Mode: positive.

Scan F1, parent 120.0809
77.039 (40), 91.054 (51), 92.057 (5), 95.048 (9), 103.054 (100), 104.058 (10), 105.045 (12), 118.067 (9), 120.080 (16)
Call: Composition C8H10N+; not identified further. Elutes at 0.5 min.
Peaks: 120.080 precursor | 103.054 C8H7+ loss of NH3 | 91.054 C7H7+ loss of CH3N | 77.039 C6H5+ loss of C2H5N

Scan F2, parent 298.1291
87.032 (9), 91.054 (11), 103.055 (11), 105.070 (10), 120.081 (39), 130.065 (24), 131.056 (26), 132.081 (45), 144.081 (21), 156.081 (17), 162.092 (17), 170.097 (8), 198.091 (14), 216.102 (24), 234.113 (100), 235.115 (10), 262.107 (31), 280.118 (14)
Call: Ion C14H20NO6+, likely [M+H]+ of C14H19NO6; structure open. Elutes at 0.5 min.
Possible structures for C14H19NO6 [M+H]+ (probability): O=C(O)C(Cc1ccccc1)NCC1(O)OCC(O)C1O 0.28 | O=CC(NC(Cc1ccccc1)C(=O)O)C(O)C(O)CO (in silico) 0.05 | O=C(O)C(Cc1ccccc1)N=CC(O)C(O)C(O)CO (in silico) 0.03 | other 0.64
Peaks: 280.118 C14H18NO5+ loss of H2O | 262.107 C14H16NO4+ loss of 2 H2O | 234.113 C13H16NO3+ loss of CH2O2 + H2O | 216.102 C13H14NO2+ loss of CH6O4 | 198.091 C13H12NO+ | 170.097 C12H12N+ | 162.092 C10H12NO+ | 156.081 C11H10N+ | 144.081 C10H10N+ | 132.081 C9H10N+ | 130.065 C9H8N+ | 120.081 C8H10N+ | 105.070 C8H9+ | 103.055 C8H7+ | 91.054 C7H7+

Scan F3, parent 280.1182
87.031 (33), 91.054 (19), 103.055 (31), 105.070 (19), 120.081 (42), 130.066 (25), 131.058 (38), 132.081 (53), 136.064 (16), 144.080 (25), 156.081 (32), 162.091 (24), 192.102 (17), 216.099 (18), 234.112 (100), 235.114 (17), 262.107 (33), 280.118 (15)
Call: Ion C14H18NO5+, likely [M+H]+ of C14H17NO5; structure open. Elutes at 0.5 min.
Peaks: 280.118 precursor | 262.107 C14H16NO4+ loss of H2O | 234.112 C13H16NO3+ loss of CH2O2 | 192.102 C11H14NO2+ loss of C3H4O3 | 162.091 C10H12NO+ | 156.081 C11H10N+ | 144.080 C10H10N+ | 132.081 C9H10N+ | 130.066 C9H8N+ | 120.081 C8H10N+ | 105.070 C8H9+ | 103.055 C8H7+ | 91.054 C7H7+

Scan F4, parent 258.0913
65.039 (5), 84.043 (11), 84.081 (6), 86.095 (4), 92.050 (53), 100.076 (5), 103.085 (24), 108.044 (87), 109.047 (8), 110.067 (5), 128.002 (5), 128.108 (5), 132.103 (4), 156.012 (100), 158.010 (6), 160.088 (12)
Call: Ion C10H16N3O3S+, likely [M+H]+ of C10H15N3O3S; structure open. Elutes at 0.6 min.
Peaks: 160.088 C9H10N3+ loss of CH6O3S | 156.012 C6H6NO2S+ | 128.108 C7H14NO+ | 108.044 C6H6NO+ | 100.076 C5H10NO+ | 92.050 C6H6N+ | 84.081 C5H10N+ | 65.039 C5H5+

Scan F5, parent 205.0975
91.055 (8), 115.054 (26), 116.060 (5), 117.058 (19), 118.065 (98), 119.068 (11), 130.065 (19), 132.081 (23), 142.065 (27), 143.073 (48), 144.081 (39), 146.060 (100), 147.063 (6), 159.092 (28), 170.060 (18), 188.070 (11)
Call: Putatively Tryptophan (C11H12N2O2, [M+H]+): NC(Cc1c[nH]c2ccccc12)C(=O)O. Elutes at 0.8 min.
Peaks: 170.060 C11H8NO+ loss of H2O + NH3 | 159.092 C10H11N2+ tryptophan immonium | 146.060 C9H8NO+ loss of C2H5NO | 144.081 C10H10N+ loss of CH3NO2 | 143.073 C10H9N+• | 142.065 C10H8N+ loss of CH5NO2 | 132.081 C9H10N+ (piece *Cc1c[nH]c2ccccc12) | 130.065 C9H8N+ indolylmethyl (quinolinium) | 118.065 C8H8N+ (piece *c1c[nH]c2ccccc12) | 115.054 C9H7+ loss of C2H6N2O2 | 91.055 C7H7+

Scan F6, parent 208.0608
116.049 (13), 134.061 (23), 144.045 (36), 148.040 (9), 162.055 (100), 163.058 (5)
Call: Ion C10H10NO4+, likely [M+H]+ of C10H9NO4; structure open. Elutes at 1.4 min.
Possible structures for C10H9NO4 [M+H]+ (probability): 2-(7-hydroxy-2-oxo-1,3-dihydroindol-3-yl)acetic acid, O=C(O)CC1C(=O)Nc2c(O)cccc21 0.14 | 2-(6-hydroxy-2-oxo-1,3-dihydroindol-3-yl)acetic acid, O=C(O)CC1C(=O)Nc2cc(O)ccc21 0.05 | 2-(5-hydroxy-2-oxo-1,3-dihydroindol-3-yl)acetic acid, O=C(O)CC1C(=O)Nc2ccc(O)cc21 (in silico) 0.03 | other 0.78
Peaks: 162.055 C9H8NO2+ loss of CH2O2 | 148.040 C8H6NO2+ loss of C2H4O2 | 144.045 C9H6NO+ loss of CH2O2 + H2O | 134.061 C8H8NO+ loss of C2H2O3 | 116.049 C8H6N+ loss of C2H4O4

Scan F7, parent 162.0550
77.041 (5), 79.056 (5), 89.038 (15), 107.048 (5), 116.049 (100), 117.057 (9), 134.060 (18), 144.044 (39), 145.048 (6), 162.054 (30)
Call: Composition C9H8NO2+; not identified further. May be an in-source fragment. Elutes at 1.4 min.
Peaks: 162.054 precursor | 144.044 C9H6NO+ loss of H2O | 134.060 C8H8NO+ loss of CO | 116.049 C8H6N+ loss of CH2O2

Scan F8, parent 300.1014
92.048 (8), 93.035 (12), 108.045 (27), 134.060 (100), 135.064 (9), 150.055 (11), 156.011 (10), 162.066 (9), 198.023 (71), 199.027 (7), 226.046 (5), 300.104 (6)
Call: Ion C12H18N3O4S+, likely [M+H]+ of C12H17N3O4S; structure open. Elutes at 1.5 min.
Peaks: 300.104 precursor | 162.066 C8H8N3O+ | 156.011 C6H6NO2S+ | 150.055 C8H8NO2+ | 134.060 C8H8NO+ | 108.045 C6H6NO+

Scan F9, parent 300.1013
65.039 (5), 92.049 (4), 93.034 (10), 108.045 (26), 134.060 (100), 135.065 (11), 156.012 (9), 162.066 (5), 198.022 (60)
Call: Ion C12H18N3O4S+, likely [M+H]+ of C12H17N3O4S; structure open. Elutes at 1.6 min.
Peaks: 198.022 C8H8NO3S+ | 162.066 C8H8N3O+ | 156.012 C6H6NO2S+ | 134.060 C8H8NO+ | 108.045 C6H6NO+ | 93.034 C6H5O+ | 92.049 C6H6N+ | 65.039 C5H5+

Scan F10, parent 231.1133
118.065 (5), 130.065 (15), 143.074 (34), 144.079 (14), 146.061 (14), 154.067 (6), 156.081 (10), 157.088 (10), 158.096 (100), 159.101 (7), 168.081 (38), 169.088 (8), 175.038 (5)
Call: Level 2: Tetrahydroharman-3-carboxylic acid | C13H14N2O2 | [M+H]+ | CC1NC(C(=O)O)Cc2c1[nH]c1ccccc21. Elutes at 1.6 min.
Peaks: 168.081 C12H10N+ loss of CH5NO2 | 158.096 C11H12N+ loss of C2H3NO2 | 157.088 C11H11N+• | 156.081 C11H10N+ loss of C2H5NO2 | 146.061 C9H8NO+ loss of C4H7NO | 143.074 C10H9N+• | 130.065 C9H8N+ indolylmethyl (quinolinium) | 118.065 C8H8N+

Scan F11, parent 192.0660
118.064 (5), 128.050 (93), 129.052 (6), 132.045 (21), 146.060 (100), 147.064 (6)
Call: (2-oxo-2,3-dihydro-1H-indol-3-yl)acetic acid, C10H9NO3, [M+H]+, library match (level 2). SMILES N1=C(O)C(CC(=O)O)c2ccccc21. Elutes at 2.4 min.
Peaks: 146.060 C9H8NO+ loss of CH2O2 | 132.045 C8H6NO+ (piece *C1C(O)=Nc2ccccc21) | 128.050 C9H6N+ loss of CH2O2 + H2O

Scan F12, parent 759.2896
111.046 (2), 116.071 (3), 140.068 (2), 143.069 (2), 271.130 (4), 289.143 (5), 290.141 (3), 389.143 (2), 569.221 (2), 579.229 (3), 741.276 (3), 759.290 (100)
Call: Formula C37H39FN8O9 ([M+H]+), rings plus double bonds: 22. No structure assigned. Elutes at 2.6 min.
Peaks: 759.290 precursor | 741.276 C37H38FN8O8+ loss of H2O | 116.071 C5H10NO2+ | 111.046 C3H8FO3+

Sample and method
Species: Homo sapiens
MS platform: maXis
Preparation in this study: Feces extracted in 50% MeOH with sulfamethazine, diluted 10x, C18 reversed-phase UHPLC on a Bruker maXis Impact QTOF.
Sample: extract: 50% methanol; clinical group: HIV infection with opioid and methamphetamine addiction; material: feces; treatment: no buffer; method: C18 RP-UHPLC, Bruker maXis Impact
Project: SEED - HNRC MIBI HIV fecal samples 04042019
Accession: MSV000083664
